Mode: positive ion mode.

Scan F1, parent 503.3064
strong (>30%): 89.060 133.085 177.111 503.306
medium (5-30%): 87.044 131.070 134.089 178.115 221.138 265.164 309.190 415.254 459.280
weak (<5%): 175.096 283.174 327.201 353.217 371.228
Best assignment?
Putatively undecaethylene glycol (C22H46O12, [M+H]+): C(COCCOCCOCCO)OCCOCCOCCOCCOCCOCCOCCO Stereochemistry is not determined. Compound class: Organic oxygen compounds / Organooxygen compounds. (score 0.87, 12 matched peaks). It comes off at 2.8 min.
Peak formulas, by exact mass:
  87.044 = C4H7O2+
  89.060 = C4H9O2+ from *CCOCCO
  131.070 = C6H11O3+
  133.085 = C6H13O3+ from *CCOCCOCCO
  175.096 = C8H15O4+
  177.111 = C8H17O4+ from *CCOCCOCCOCCO
  221.138 = C10H21O5+ from *CCOCCOCCOCCOCCO
  265.164 = C12H25O6+ from *CCOCCOCCOCCOCCOCCO
  283.174 = C12H27O7+ from *OCCOCCOCCOCCOCCOCCO
  327.201 = C14H31O8+ from *OCCOCCOCCOCCOCCOCCOCCO
  459.280 = C20H43O11+ (C2H4O lost)
  503.306 = precursor

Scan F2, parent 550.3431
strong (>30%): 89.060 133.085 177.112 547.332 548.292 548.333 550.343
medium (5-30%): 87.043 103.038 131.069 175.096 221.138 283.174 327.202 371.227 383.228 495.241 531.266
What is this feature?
Ion C23H52NO13+, likely [M+NH4]+ of C23H48O13; structure open. Likely class: Organooxygen compounds. It comes off at 2.9 min.
Peak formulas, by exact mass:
  87.043 = C4H7O2+
  89.060 = C4H9O2+
  103.038 = C4H7O3+
  133.085 = C6H13O3+
  175.096 = C8H15O4+
  177.112 = C8H17O4+
  221.138 = C10H21O5+
  283.174 = C12H27O7+
  327.202 = C14H31O8+
  371.227 = C16H35O9+
  550.343 = precursor
Structure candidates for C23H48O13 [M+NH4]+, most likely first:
  OCCOCCOCCOCCOCCOCCOCCOCCOCCOCCOCCOCO (in silico) 0.06
  OCCOCCOCCOCCOCCOCCOCCOCCOCCOCCOCC(O)CO (in silico) 0.05
  something else 0.89

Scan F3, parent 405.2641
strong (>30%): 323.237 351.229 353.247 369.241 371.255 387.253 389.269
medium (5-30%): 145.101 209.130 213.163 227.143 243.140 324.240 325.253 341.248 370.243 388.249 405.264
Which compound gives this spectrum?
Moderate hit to 3a-7,12-diketo-cholanic-acid, CC(CCC(=O)O)C1CCC2C3C(=O)CC4CC(O)CCC4(C)C3CC(=O)C12C; C24H36O5 as [M+H]+. The formula is firmer than the structure. (Steroids and steroid derivatives). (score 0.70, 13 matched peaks). It comes off at 4.0 min.
Peak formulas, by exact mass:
  323.237 = C23H31O+ (CH6O4 lost)
  341.248 = C23H33O2+ (CH2O2 + H2O lost)
  369.241 = C24H33O3+ (2 H2O lost)
  387.253 = C24H35O4+ (H2O lost)
  405.264 = precursor

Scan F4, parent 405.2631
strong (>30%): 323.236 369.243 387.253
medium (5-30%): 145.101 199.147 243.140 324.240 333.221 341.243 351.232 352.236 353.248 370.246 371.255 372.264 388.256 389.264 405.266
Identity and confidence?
C24H36O5, [M+H]+: 3a-7,12-diketo-cholanic-acid or an isomer (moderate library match). C12CCC(C(C)CCC(=O)O)C1(C)C(=O)CC1C2C(=O)CC2CC(O)CCC21C. (Lipids and lipid-like molecules / Steroids and steroid derivatives). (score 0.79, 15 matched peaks). It comes off at 4.0 min.
Peak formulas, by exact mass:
  199.147 = C15H19+
  323.236 = C23H31O+ (CH6O4 lost)
  333.221 = C24H29O+ (H8O4 lost)
  351.232 = C24H31O2+ (3 H2O lost)
  369.243 = C24H33O3+ (2 H2O lost)
  387.253 = C24H35O4+ (H2O lost)
  405.266 = precursor

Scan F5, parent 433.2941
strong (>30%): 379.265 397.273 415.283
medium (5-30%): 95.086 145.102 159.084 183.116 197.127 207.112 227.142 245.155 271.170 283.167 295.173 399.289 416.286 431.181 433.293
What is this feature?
Ion formula C26H41O5+; adduct and structure open. It comes off at 4.1 min.
Peak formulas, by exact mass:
  95.086 = C7H11+
  145.102 = C11H13+
  183.116 = C14H15+
  227.142 = C16H19O+
  271.170 = C18H23O2+
  397.273 = C26H37O3+ (2 H2O lost)
  415.283 = C26H39O4+ (H2O lost)
  433.293 = precursor

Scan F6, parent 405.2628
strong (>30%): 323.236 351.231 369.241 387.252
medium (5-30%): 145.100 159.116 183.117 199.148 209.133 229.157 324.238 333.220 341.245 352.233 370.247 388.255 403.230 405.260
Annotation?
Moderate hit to 3a-7,12-diketo-cholanic-acid, CC(CCC(=O)O)C1CCC2C3C(=O)CC4CC(O)CCC4(C)C3CC(=O)C12C; C24H36O5 as [M+H]+. The formula is firmer than the structure. The spectrum does not separate it from CC(CCC(=O)O)C1CCC2C3C(=O)C(=O)C4CC(O)CCC4(C)C3CCC12C. Compound class: Lipids and lipid-like molecules / Steroids and steroid derivatives. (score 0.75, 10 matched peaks). It comes off at 4.2 min.
Peak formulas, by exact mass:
  199.148 = C15H19+
  323.236 = C23H31O+ (CH6O4 lost)
  333.220 = C24H29O+ (H8O4 lost)
  351.231 = C24H31O2+ (3 H2O lost)
  369.241 = C24H33O3+ (2 H2O lost)
  387.252 = C24H35O4+ (H2O lost)
  405.260 = precursor

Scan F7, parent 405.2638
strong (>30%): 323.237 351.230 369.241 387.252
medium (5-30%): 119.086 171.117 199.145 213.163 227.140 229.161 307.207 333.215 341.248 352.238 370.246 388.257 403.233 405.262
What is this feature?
Formula C24H36O5, ion [M+H]+. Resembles 3a-7,12-diketo-cholanic-acid (C12(C)C(=O)CC3C(C(=O)CC4CC(O)CCC43C)C1CCC2C(C)CCC(=O)O) but not peak for peak; possibly an isomer. Ambiguous: CC(CCC(=O)O)C1CCC2C3C(=O)C(=O)C4CC(O)CCC4(C)C3CCC12C fits too. Compound class: Lipids and lipid-like molecules > Steroids and steroid derivatives. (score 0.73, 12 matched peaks). It comes off at 4.2 min.
Peak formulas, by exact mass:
  323.237 = C23H31O+ (CH6O4 lost)
  341.248 = C23H33O2+ (CH2O2 + H2O lost)
  351.230 = C24H31O2+ (3 H2O lost)
  352.238 = C24H32O2+•
  369.241 = C24H33O3+ (2 H2O lost)
  387.252 = C24H35O4+ (H2O lost)
  405.262 = precursor

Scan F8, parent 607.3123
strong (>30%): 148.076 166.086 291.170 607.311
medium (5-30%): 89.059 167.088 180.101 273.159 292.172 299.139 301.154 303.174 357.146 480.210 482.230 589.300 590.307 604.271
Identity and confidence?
Ion C33H43N4O7+, likely [M+H]+ of C33H42N4O7; structure open. Likely class: Tetrapyrroles and derivatives. It comes off at 4.2 min.
Peak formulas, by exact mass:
  148.076 = C9H10NO+
  166.086 = C9H12NO2+
  180.101 = C10H14NO2+
  273.159 = C16H21N2O2+
  291.170 = C16H23N2O3+
  299.139 = C17H19N2O3+
  301.154 = C17H21N2O3+
  303.174 = C22H23O+
  480.210 = C26H30N3O6+
  482.230 = C31H32NO4+
  589.300 = C33H41N4O6+ (H2O lost)
  607.311 = precursor

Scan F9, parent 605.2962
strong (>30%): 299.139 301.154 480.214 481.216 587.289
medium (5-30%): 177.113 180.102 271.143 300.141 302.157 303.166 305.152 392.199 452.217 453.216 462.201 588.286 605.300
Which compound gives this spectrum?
Ion C33H41N4O7+, likely [M+H]+ of C33H40N4O7; structure open. Likely class: Tetrapyrroles and derivatives. It comes off at 4.3 min.
Peak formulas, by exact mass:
  180.102 = C10H14NO2+
  271.143 = C16H19N2O2+
  299.139 = C17H19N2O3+
  301.154 = C17H21N2O3+
  303.166 = C12H23N4O5+
  452.217 = C25H30N3O5+
  453.216 = C29H29N2O3+
  462.201 = C26H28N3O5+
  605.300 = precursor

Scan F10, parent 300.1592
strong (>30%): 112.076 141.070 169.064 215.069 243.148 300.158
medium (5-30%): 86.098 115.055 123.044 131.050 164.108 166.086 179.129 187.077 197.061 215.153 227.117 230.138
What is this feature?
Ion formula C18H22NO3+; adduct and structure open. It comes off at 4.3 min.
Peak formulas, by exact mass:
  112.076 = C6H10NO+
  115.055 = C9H7+
  123.044 = C7H7O2+
  131.050 = C9H7O+
  141.070 = C11H9+
  166.086 = C9H12NO2+
  169.064 = C12H9O+
  179.129 = C11H17NO+•
  215.069 = C13H11O3+ (C5H11N lost)
  300.158 = precursor
Structure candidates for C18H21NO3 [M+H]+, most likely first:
  O=C(C=CC=CC=Cc1ccc(O)c(O)c1)N1CCCCC1 0.14
  O=C(c1coc2ccc(O)c(CN3CCCCC3)c12)C1CC1 0.05
  something else 0.81

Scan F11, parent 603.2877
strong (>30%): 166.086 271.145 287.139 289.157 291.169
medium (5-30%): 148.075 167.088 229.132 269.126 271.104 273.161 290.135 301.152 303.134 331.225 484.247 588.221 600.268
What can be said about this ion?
Not annotated. It comes off at 4.4 min.

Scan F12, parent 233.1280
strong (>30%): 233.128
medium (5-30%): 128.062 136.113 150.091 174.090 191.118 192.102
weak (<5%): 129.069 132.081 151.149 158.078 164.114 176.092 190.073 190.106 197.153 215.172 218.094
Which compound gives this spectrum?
Ion formula C13H17N2O2+; adduct and structure open. It comes off at 4.6 min.
Peak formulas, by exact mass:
  128.062 = C10H8+•
  129.069 = C10H9+
  132.081 = C9H10N+
  136.113 = C9H14N+ (C4H3NO2 lost)
  150.091 = C9H12NO+ (C4H5NO lost)
  190.073 = C10H10N2O2+•
  191.118 = C11H15N2O+ (C2H2O lost)
  192.102 = C11H14NO2+ (C2H3N lost)
  233.128 = precursor

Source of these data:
Organism or sample type: Homo sapiens
Instrument: maXis impact HD
Study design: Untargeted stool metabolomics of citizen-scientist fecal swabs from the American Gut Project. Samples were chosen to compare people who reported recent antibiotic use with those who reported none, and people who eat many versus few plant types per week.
Material: stool (fecal swab)
Method: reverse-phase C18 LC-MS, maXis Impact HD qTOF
Extract: 90% ethanol-water
Title: American Gut Phase 1 - Metabolomics
